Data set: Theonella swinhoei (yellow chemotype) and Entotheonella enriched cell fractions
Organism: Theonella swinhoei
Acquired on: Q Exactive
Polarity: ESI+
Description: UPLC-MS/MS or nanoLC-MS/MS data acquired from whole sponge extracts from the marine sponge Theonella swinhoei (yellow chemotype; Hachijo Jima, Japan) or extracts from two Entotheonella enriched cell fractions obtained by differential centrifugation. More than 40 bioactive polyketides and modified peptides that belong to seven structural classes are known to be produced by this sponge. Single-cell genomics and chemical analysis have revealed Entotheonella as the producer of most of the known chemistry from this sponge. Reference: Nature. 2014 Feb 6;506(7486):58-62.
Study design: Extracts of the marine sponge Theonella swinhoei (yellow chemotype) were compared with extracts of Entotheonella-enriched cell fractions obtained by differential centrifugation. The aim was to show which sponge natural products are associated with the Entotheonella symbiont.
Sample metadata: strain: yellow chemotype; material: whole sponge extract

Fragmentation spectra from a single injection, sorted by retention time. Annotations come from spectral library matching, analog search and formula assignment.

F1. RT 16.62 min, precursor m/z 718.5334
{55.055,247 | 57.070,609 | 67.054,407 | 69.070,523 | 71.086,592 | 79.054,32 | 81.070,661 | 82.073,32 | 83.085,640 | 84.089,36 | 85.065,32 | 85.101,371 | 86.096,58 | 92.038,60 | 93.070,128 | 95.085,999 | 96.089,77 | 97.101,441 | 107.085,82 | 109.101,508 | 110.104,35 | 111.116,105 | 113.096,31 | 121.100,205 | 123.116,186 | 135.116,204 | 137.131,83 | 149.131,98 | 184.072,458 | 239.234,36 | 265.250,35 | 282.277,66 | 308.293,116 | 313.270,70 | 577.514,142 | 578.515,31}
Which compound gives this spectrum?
The ion is C39H77NO8P+. Likely class: Glycerophospholipids. (p = 1.00).
Peak formulas, by exact mass: 55.055 = C4H7+; 57.070 = C4H9+; 67.054 = C5H7+; 69.070 = C5H9+; 71.086 = C5H11+; 81.070 = C6H9+; 83.085 = C6H11+; 85.101 = C6H13+; 86.096 = C5H12N+; 93.070 = C7H9+; 95.085 = C7H11+; 97.101 = C7H13+; 107.085 = C8H11+; 109.101 = C8H13+; 111.116 = C8H15+; 121.100 = C9H13+; 123.116 = C9H15+; 135.116 = C10H15+; 137.131 = C10H17+; 149.131 = C11H17+; 184.072 = C5H15NO4P+; 282.277 = C18H36NO+; 308.293 = C20H38NO+; 577.514 = C37H69O4+

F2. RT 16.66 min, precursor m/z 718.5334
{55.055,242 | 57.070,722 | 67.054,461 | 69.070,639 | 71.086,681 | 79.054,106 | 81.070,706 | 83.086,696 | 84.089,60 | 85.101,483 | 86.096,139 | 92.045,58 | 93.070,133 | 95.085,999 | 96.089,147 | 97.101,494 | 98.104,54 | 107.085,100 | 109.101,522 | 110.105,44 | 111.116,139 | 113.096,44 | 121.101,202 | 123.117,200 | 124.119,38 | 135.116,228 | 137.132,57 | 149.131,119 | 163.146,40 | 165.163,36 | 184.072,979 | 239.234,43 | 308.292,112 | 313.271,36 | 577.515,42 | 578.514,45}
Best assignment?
Lipid: PC 31:1 (C39H76NO8P, [M+H]+). Sum composition; the individual chains are not resolved.
Peak formulas, by exact mass: 55.055 = C4H7+; 57.070 = C4H9+; 67.054 = C5H7+; 69.070 = C5H9+; 71.086 = C5H11+; 79.054 = C6H7+; 81.070 = C6H9+; 83.086 = C6H11+; 85.101 = C6H13+; 86.096 = C5H12N+; 93.070 = C7H9+; 95.085 = C7H11+; 97.101 = C7H13+; 107.085 = C8H11+; 109.101 = C8H13+; 111.116 = C8H15+; 113.096 = C7H13O+; 121.101 = C9H13+; 123.117 = C9H15+; 135.116 = C10H15+; 137.132 = C10H17+; 149.131 = C11H17+; 184.072 = C5H15NO4P+; 577.515 = C37H69O4+

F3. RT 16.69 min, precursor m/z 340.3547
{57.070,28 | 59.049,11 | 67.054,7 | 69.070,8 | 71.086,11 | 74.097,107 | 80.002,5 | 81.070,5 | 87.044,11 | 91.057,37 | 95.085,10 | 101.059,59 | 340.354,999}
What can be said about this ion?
Ion C22H46NO+, likely [M+H]+ of C22H45NO; structure open. (p = 0.90).
Peak formulas, by exact mass: 57.070 = C4H9+; 59.049 = C3H7O+; 67.054 = C5H7+; 69.070 = C5H9+; 71.086 = C5H11+; 74.097 = C4H12N+; 81.070 = C6H9+; 95.085 = C7H11+; 340.354 = C22H46NO+ precursor

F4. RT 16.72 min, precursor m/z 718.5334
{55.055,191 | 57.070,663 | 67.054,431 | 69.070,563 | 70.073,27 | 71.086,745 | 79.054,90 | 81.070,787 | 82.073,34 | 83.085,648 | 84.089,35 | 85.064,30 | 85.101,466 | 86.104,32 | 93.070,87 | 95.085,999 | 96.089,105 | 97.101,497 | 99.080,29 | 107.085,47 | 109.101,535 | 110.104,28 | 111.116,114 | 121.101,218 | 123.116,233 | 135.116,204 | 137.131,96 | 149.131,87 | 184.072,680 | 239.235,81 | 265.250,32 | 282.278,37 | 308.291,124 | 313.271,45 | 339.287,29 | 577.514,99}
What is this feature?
The ion is C39H77NO8P+. Likely class: Glycerophospholipids. (p = 0.99).
Peak formulas, by exact mass: 55.055 = C4H7+; 57.070 = C4H9+; 67.054 = C5H7+; 69.070 = C5H9+; 71.086 = C5H11+; 79.054 = C6H7+; 81.070 = C6H9+; 83.085 = C6H11+; 85.101 = C6H13+; 93.070 = C7H9+; 95.085 = C7H11+; 97.101 = C7H13+; 107.085 = C8H11+; 109.101 = C8H13+; 111.116 = C8H15+; 121.101 = C9H13+; 123.116 = C9H15+; 135.116 = C10H15+; 137.131 = C10H17+; 149.131 = C11H17+; 184.072 = C5H15NO4P+; 313.271 = C19H37O3+

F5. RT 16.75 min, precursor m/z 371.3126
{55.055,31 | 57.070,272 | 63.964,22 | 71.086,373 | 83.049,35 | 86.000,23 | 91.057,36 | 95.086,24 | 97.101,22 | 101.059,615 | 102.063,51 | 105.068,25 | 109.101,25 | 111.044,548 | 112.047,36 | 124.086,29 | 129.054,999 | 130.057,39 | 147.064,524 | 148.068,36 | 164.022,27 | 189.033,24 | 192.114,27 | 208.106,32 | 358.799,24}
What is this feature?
Level 2: Di(2-ethylhexyl) adipate | C22H42O4 | [M+H]+ | C(OC(=O)CCCCC(=O)OCC(CC)CCCC)C(CC)CCCC Regioisomers cannot be ruled out by MS2.
Peak formulas, by exact mass: 55.055 = C4H7+; 57.070 = C4H9+ (piece *CCCC); 71.086 = C5H11+; 83.049 = C5H7O+; 101.059 = C5H9O2+; 111.044 = C6H7O2+; 129.054 = C6H9O3+; 147.064 = C6H11O4+

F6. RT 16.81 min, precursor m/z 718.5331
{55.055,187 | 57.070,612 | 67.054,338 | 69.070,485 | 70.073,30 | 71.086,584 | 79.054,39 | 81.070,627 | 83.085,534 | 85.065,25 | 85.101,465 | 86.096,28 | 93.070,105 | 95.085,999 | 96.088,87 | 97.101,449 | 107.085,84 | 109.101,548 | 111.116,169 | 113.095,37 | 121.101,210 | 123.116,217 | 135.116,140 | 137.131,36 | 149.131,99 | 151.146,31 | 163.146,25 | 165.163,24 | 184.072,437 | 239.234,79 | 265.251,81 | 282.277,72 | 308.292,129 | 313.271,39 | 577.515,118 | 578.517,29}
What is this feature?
The ion is C39H77NO8P+. (p = 0.99).
Peak formulas, by exact mass: 55.055 = C4H7+; 57.070 = C4H9+; 67.054 = C5H7+; 69.070 = C5H9+; 71.086 = C5H11+; 81.070 = C6H9+; 83.085 = C6H11+; 85.101 = C6H13+; 93.070 = C7H9+; 95.085 = C7H11+; 97.101 = C7H13+; 107.085 = C8H11+; 109.101 = C8H13+; 111.116 = C8H15+; 121.101 = C9H13+; 123.116 = C9H15+; 135.116 = C10H15+; 149.131 = C11H17+; 184.072 = C5H15NO4P+; 265.251 = C18H33O+; 282.277 = C18H36NO+; 577.515 = C37H69O4+

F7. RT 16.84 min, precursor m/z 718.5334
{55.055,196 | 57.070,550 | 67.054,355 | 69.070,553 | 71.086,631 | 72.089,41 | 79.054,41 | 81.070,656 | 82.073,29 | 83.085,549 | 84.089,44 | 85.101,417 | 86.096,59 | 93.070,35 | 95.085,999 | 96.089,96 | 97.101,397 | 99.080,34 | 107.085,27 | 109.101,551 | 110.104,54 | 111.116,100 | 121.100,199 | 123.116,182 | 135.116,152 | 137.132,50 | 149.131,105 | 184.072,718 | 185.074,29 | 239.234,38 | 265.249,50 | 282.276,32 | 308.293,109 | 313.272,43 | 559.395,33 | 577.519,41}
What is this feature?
Fragments are those of a phosphatidylcholine. Mass fits PC 31:1, C39H76NO8P, as [M+H]+.
Peak formulas, by exact mass: 55.055 = C4H7+; 57.070 = C4H9+; 67.054 = C5H7+; 69.070 = C5H9+; 71.086 = C5H11+; 79.054 = C6H7+; 81.070 = C6H9+; 83.085 = C6H11+; 85.101 = C6H13+; 86.096 = C5H12N+; 95.085 = C7H11+; 97.101 = C7H13+; 109.101 = C8H13+; 111.116 = C8H15+; 121.100 = C9H13+; 123.116 = C9H15+; 135.116 = C10H15+; 137.132 = C10H17+; 149.131 = C11H17+; 184.072 = C5H15NO4P+; 308.293 = C20H38NO+; 313.272 = C19H37O3+

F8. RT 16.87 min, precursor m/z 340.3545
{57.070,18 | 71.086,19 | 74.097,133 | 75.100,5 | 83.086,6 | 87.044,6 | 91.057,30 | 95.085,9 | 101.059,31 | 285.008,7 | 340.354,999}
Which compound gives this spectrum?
Ion C22H46NO+, likely [M+H]+ of C22H45NO; structure open. (p = 0.90).
Peak formulas, by exact mass: 57.070 = C4H9+; 71.086 = C5H11+; 74.097 = C4H12N+; 83.086 = C6H11+; 95.085 = C7H11+; 340.354 = C22H46NO+ precursor

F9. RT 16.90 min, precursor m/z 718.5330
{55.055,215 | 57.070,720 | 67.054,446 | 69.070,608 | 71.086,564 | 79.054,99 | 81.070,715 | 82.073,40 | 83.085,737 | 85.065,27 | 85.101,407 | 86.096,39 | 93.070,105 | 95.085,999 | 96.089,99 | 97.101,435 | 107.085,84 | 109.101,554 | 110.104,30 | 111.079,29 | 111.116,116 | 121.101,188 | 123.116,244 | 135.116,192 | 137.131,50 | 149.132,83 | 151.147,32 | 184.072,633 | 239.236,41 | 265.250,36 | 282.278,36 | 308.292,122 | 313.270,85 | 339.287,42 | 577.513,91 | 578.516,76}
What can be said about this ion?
The ion is C39H77NO8P+. (p = 0.99).
Peak formulas, by exact mass: 55.055 = C4H7+; 57.070 = C4H9+; 67.054 = C5H7+; 69.070 = C5H9+; 71.086 = C5H11+; 79.054 = C6H7+; 81.070 = C6H9+; 83.085 = C6H11+; 85.101 = C6H13+; 93.070 = C7H9+; 95.085 = C7H11+; 97.101 = C7H13+; 107.085 = C8H11+; 109.101 = C8H13+; 111.116 = C8H15+; 121.101 = C9H13+; 123.116 = C9H15+; 135.116 = C10H15+; 149.132 = C11H17+; 184.072 = C5H15NO4P+; 239.236 = C16H31O+; 339.287 = C21H39O3+

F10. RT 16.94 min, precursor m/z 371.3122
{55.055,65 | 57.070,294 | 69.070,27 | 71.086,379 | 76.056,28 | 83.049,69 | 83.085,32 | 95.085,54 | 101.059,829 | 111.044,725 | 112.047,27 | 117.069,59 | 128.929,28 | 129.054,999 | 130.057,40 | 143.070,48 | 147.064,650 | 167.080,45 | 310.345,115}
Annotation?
Neutral formula C22H42O4 ([M+H]+); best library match Di(2-ethylhexyl) adipate, SMILES CCCCC(CC)COC(=O)CCCCC(=O)OCC(CC)CCCC.
Peak formulas, by exact mass: 55.055 = C4H7+; 57.070 = C4H9+ (piece *CCCC); 71.086 = C5H11+; 83.049 = C5H7O+; 101.059 = C5H9O2+; 111.044 = C6H7O2+; 129.054 = C6H9O3+; 147.064 = C6H11O4+

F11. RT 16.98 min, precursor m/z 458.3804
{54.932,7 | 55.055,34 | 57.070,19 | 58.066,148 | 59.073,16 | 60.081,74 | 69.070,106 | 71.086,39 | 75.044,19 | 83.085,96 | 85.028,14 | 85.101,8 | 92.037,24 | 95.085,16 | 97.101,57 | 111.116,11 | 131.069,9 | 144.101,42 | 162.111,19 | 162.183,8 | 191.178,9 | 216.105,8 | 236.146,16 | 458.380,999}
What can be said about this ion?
The ion is C26H52NO5+. (p = 0.95).
Peak formulas, by exact mass: 55.055 = C4H7+; 57.070 = C4H9+; 58.066 = C3H8N+; 60.081 = C3H10N+; 69.070 = C5H9+; 71.086 = C5H11+; 75.044 = C3H7O2+; 83.085 = C6H11+; 85.028 = C4H5O2+; 85.101 = C6H13+; 95.085 = C7H11+; 97.101 = C7H13+; 111.116 = C8H15+; 131.069 = C6H11O3+; 144.101 = C7H14NO2+; 162.111 = C7H16NO3+; 191.178 = C14H23+; 458.380 = C26H52NO5+ precursor

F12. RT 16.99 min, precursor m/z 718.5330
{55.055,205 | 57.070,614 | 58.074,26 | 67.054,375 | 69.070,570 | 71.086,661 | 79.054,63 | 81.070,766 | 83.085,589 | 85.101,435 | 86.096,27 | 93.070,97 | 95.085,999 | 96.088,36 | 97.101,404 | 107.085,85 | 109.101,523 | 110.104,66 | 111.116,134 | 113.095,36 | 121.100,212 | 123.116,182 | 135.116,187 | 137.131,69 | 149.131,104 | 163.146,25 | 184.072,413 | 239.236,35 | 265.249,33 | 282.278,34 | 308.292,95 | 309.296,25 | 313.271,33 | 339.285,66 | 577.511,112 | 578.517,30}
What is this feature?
The ion is C39H77NO8P+. Likely class: Glycerophospholipids. (p = 0.99).
Peak formulas, by exact mass: 55.055 = C4H7+; 57.070 = C4H9+; 67.054 = C5H7+; 69.070 = C5H9+; 71.086 = C5H11+; 79.054 = C6H7+; 81.070 = C6H9+; 83.085 = C6H11+; 85.101 = C6H13+; 93.070 = C7H9+; 95.085 = C7H11+; 97.101 = C7H13+; 107.085 = C8H11+; 109.101 = C8H13+; 111.116 = C8H15+; 121.100 = C9H13+; 123.116 = C9H15+; 135.116 = C10H15+; 137.131 = C10H17+; 149.131 = C11H17+; 184.072 = C5H15NO4P+
